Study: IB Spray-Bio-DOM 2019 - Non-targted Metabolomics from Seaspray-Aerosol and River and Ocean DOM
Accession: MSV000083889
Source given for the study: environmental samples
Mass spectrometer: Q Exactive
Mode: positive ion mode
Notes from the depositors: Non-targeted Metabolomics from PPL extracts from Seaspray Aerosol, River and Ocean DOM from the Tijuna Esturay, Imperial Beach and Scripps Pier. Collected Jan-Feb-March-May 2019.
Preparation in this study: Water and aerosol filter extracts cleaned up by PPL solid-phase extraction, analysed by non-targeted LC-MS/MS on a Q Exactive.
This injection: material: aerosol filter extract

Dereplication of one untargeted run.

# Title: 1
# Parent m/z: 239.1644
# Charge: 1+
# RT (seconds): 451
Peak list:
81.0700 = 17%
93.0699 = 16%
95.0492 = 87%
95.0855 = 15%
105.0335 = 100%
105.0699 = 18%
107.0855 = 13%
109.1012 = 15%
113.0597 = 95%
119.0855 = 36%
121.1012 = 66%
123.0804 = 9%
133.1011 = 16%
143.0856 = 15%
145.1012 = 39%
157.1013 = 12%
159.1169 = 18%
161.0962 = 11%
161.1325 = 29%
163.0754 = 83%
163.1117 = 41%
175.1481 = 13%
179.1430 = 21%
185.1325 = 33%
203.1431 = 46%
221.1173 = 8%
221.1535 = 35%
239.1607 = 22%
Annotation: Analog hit: 7-methylidene-10-oxo-4-propan-2-ylundec-5-enoic acid | C=C(C=CC(CCC(=O)O)C(C)C)CCC(C)=O | [M+H]+ | delta -14.0157 | -CH2. Ion C14H23O3+, neutral C14H22O3. The formula is firmer than the structure.

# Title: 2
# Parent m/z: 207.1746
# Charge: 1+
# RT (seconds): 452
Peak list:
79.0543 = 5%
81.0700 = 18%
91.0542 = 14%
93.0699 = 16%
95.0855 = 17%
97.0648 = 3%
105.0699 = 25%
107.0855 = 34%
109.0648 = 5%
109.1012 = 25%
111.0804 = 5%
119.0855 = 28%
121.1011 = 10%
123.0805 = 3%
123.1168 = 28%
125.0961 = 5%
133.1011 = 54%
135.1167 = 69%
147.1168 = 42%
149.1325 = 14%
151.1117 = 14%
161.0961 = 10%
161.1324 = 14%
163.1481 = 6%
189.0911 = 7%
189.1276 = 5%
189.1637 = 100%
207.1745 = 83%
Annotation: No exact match. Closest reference: b-Caryophyllene oxide, C=C1CCC2OC2(C)CCC2C1CC2(C)C ([M+H]+ 221.1900), shifted by -14.0157 (-CH2). That gives C14H22O ([M+H]+). Reads as one CH2 fewer (demethylated form or lower homolog). Treat the relationship as a lead only.

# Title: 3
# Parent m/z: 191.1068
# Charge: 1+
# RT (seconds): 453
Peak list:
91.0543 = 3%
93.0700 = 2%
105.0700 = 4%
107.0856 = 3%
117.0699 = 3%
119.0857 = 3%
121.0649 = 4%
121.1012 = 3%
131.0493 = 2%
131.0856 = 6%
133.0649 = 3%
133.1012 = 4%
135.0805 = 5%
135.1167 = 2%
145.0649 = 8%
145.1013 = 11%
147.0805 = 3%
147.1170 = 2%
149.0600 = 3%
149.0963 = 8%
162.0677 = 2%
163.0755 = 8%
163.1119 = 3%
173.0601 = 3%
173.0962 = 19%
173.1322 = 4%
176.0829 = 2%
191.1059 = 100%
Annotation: The ion is C12H15O2+. (p = 0.99)

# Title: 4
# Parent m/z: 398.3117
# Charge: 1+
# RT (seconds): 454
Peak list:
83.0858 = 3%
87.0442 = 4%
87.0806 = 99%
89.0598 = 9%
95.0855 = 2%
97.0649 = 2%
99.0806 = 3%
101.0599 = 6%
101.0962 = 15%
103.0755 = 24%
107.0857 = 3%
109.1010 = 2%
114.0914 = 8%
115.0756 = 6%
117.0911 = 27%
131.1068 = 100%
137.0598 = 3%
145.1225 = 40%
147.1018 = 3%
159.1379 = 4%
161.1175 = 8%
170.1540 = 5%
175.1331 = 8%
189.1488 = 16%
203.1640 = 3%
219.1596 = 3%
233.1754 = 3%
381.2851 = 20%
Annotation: Likely formula C19H40O7 ([M+NH4]+, ion C19H44NO7+). Class: Organooxygen compounds. (p = 0.94).
Ranked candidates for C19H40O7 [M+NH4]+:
  CCCCOCCOCCOCCOCCOCCOCCOCCC 0.20
  something else 0.80

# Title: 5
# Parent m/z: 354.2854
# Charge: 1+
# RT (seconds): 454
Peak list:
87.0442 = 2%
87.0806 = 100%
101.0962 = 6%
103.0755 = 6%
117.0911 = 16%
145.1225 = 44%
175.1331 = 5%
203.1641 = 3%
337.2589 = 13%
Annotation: Likely formula C17H36O6 ([M+NH4]+, ion C17H40NO6+). (p = 0.97).
Ranked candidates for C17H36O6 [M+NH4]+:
  CCOCC(C)OCC(C)OCC(C)OCC(C)OCC(C)O 0.49
  CCOC(C)COC(C)COC(C)COC(C)COC(C)CO 0.07
  something else 0.44

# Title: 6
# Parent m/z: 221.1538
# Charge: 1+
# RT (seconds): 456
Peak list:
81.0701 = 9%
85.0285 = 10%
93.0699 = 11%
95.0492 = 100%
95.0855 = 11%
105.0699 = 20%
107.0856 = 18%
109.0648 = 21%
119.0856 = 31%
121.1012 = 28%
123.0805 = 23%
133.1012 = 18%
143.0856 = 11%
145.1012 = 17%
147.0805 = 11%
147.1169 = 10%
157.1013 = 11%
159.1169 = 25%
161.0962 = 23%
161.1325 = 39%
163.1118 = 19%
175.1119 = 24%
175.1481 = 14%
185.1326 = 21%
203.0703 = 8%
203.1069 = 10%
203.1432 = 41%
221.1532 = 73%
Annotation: The ion is C14H21O2+. (p = 1.00)

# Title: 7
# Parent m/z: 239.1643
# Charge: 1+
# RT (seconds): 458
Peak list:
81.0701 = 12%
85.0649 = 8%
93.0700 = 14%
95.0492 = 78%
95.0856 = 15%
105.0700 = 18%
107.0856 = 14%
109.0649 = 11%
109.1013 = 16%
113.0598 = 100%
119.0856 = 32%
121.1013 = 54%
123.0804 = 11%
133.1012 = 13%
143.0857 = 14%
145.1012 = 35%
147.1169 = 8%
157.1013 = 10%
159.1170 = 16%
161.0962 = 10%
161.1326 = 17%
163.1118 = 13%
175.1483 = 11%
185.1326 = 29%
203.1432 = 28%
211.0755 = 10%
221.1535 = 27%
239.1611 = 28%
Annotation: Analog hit: 7-methylidene-10-oxo-4-propan-2-ylundec-5-enoic acid | C=C(C=CC(CCC(=O)O)C(C)C)CCC(C)=O | [M+H]+ | delta -14.0157 | -CH2. Formula C14H22O3, [M+H]+. Likely change: one CH2 fewer (demethylated form or lower homolog). Treat the relationship as a lead only.

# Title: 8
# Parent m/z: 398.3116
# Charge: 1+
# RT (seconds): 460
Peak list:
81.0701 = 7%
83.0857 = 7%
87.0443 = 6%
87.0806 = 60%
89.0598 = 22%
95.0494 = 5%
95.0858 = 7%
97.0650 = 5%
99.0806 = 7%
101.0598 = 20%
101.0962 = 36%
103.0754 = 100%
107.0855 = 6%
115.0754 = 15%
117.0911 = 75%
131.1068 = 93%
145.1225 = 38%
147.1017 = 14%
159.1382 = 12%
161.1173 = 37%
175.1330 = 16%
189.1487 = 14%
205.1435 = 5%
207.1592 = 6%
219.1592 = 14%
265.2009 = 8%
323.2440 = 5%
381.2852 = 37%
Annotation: Likely formula C19H40O7 ([M+NH4]+, ion C19H44NO7+). Class: Organooxygen compounds. (p = 0.94).
Ranked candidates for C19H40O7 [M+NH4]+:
  CCCCOCCOCCOCCOCCOCCOCCOCCC 0.20
  something else 0.80

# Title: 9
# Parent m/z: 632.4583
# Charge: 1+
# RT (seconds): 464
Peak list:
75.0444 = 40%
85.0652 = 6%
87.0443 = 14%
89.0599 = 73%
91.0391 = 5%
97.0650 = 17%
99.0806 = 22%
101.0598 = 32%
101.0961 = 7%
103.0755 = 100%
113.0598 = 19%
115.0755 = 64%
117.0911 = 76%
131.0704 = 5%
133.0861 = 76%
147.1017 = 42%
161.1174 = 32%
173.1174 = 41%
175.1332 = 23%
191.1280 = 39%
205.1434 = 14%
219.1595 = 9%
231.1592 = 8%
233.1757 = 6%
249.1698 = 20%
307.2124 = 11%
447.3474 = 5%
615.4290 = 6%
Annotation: Likely formula C30H62O12 ([M+NH4]+, ion C30H66NO12+). Class: Organooxygen compounds. (p = 0.98)

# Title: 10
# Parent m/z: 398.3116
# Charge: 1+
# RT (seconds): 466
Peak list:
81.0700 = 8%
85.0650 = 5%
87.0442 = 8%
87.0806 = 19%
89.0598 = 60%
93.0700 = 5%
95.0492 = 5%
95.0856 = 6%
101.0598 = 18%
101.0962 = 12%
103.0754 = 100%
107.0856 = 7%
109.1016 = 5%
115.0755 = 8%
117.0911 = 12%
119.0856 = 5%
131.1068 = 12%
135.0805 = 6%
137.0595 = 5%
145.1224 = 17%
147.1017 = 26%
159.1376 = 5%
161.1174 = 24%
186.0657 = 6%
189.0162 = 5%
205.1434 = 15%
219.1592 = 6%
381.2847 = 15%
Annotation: Likely formula C19H40O7 ([M+NH4]+, ion C19H44NO7+). (p = 0.93)

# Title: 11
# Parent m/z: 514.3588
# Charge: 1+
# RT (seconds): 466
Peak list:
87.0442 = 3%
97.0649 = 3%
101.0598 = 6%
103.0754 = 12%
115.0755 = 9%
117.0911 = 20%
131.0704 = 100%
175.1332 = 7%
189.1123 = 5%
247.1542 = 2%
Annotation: Likely formula C24H48O10 ([M+NH4]+, ion C24H52NO10+). Class: Organooxygen compounds. (p = 0.98).
Ranked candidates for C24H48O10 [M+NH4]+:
  CC(O)COC(C)COC(C)COC(C)COC(C)COC(C)COC(C)COC(C)C(=O)O (in silico) 0.13
  CC(O)COC(C)COC(C)COC(C)COC(C)COC(C)COC(C)COCCC(=O)O 0.10
  CC(O)COC(C)COC(C)COC(C)C(=O)OC(C)COC(C)COC(C)COC(C)CO 0.04
  something else 0.73

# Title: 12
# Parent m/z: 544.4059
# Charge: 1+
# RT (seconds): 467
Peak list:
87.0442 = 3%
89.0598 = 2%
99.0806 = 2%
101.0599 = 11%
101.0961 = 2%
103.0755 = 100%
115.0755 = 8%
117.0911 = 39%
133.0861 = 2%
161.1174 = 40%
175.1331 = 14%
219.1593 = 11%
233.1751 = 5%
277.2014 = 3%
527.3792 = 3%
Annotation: Likely formula C26H54O10 ([M+NH4]+, ion C26H58NO10+). (p = 0.96).
Ranked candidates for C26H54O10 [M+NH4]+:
  CC(O)COC(C)COC(C)COC(C)COC(C)COC(C)COC(C)COC(C)COCCO (in silico) 0.13
  CC(CO)OCC(C)OCC(C)OCC(C)OCC(C)OCC(C)OCC(C)OCC(C)OCCO (in silico) 0.08
  something else 0.79

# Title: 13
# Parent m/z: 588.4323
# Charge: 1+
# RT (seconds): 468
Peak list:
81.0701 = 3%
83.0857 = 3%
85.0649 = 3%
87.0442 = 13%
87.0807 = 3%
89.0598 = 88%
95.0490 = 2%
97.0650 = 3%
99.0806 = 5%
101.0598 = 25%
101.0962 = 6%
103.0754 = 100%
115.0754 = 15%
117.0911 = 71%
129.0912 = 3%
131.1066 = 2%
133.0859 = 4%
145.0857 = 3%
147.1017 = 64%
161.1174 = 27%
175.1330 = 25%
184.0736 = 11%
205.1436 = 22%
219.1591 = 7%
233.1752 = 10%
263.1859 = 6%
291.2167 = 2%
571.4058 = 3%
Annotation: Likely formula C28H58O11 ([M+NH4]+, ion C28H62NO11+). Class: Organooxygen compounds. (p = 0.95)

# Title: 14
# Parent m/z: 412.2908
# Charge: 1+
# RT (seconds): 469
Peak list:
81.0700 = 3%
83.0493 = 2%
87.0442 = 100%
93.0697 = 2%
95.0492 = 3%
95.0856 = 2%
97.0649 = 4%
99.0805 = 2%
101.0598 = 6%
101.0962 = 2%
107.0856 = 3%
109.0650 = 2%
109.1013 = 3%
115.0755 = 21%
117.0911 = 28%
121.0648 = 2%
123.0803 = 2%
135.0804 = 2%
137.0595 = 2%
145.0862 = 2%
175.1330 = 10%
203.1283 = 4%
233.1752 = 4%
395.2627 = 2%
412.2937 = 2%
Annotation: Likely formula C19H38O8 ([M+NH4]+, ion C19H42NO8+). (p = 0.93).
Ranked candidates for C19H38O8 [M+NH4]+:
  CC(O)COC(C)COC(C)COC(C)COC(C)COC(C)COC=O (in silico) 0.14
  CC(COC(C)COC(C)COC(C)COC(C)COC(C)CO)OC=O (in silico) 0.06
  something else 0.80

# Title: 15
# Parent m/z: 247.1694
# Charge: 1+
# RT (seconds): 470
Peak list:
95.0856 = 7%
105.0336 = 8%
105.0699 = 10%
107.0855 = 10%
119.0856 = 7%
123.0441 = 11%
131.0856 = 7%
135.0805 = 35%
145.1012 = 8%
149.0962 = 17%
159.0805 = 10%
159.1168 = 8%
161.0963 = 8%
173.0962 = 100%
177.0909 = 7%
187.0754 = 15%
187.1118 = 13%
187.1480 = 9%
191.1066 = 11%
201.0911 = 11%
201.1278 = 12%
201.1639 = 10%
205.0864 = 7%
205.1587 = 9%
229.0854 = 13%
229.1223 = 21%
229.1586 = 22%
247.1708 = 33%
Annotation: The ion is C16H23O2+. (p = 1.00)

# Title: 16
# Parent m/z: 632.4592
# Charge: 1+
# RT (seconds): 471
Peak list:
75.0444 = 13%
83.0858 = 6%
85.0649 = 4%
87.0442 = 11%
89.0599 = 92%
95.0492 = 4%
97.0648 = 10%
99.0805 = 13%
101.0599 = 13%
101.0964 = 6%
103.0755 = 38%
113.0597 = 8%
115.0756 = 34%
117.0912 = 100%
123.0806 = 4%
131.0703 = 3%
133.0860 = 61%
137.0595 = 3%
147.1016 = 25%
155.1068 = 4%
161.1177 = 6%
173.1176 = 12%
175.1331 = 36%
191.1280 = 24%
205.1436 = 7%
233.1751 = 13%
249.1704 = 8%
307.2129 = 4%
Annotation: Likely formula C30H62O12 ([M+NH4]+, ion C30H66NO12+). Class: Organooxygen compounds. (p = 0.96)

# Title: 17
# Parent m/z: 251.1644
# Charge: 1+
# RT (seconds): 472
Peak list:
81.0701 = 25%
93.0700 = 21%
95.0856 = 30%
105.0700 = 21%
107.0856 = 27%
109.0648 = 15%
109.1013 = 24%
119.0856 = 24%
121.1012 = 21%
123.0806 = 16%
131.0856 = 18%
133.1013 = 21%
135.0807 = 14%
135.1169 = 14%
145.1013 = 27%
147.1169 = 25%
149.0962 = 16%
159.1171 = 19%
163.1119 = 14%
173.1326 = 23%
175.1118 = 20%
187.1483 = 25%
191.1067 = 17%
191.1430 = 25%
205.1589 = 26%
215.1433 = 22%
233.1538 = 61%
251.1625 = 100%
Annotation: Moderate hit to 3a-hydroxy-3,5a,9-trimethyl-2H,3H,3aH,4H,5H,5aH,6H,7H,8H,9bH-naphtho[1,2-b]furan-2-one, CC1=C2C3OC(=O)C(C)C3(O)CCC2(C)CCC1; C15H22O3 as [M+H]+. The formula is firmer than the structure. Class: Lipids and lipid-like molecules / Prenol lipids.

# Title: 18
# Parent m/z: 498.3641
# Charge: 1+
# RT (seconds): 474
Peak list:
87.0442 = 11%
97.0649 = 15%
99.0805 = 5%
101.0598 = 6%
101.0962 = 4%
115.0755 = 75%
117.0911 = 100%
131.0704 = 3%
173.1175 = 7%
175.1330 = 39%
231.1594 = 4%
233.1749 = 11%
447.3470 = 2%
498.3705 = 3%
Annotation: Likely formula C24H48O9 ([M+NH4]+, ion C24H52NO9+). (p = 0.92)

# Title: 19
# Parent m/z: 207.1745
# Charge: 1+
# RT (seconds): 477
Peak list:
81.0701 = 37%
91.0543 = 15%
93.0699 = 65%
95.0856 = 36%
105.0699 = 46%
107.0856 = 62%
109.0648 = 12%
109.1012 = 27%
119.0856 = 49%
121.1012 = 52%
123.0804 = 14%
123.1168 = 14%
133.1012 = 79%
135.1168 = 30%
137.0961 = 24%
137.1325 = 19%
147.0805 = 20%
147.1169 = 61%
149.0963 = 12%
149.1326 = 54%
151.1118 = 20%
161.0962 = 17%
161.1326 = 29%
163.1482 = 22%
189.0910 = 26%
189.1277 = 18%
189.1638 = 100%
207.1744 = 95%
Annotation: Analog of b-Caryophyllene oxide (C=C1CCC2OC2(C)CCC2C1CC2(C)C); mass difference -14.0157, -CH2. That gives C14H22O ([M+H]+). Reads as one CH2 fewer (demethylated form or lower homolog). The formula is firmer than the structure.

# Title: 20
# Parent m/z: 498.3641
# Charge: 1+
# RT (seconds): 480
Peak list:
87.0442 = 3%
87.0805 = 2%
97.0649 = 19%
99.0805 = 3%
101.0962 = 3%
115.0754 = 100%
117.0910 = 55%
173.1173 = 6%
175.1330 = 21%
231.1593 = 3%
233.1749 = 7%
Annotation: Likely formula C24H48O9 ([M+NH4]+, ion C24H52NO9+). (p = 0.92)

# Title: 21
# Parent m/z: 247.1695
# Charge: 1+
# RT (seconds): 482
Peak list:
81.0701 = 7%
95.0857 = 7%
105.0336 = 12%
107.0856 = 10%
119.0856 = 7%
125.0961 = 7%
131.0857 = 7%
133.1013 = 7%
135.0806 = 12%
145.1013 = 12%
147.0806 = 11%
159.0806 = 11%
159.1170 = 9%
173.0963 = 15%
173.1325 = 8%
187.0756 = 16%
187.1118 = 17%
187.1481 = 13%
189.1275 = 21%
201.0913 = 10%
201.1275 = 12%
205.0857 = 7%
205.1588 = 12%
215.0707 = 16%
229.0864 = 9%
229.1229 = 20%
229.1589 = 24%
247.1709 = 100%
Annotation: The ion is C16H23O2+. (p = 0.99)

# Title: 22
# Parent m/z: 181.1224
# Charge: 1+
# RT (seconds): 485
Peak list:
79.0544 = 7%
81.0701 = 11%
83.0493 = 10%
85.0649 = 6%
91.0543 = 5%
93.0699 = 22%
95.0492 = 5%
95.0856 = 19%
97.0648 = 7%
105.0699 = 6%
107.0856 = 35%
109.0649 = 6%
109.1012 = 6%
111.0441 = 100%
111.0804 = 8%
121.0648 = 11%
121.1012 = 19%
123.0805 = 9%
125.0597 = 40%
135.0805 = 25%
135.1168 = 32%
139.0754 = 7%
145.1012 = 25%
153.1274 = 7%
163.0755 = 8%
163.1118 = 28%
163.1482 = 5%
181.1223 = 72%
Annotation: The ion is C11H17O2+. (p = 1.00)
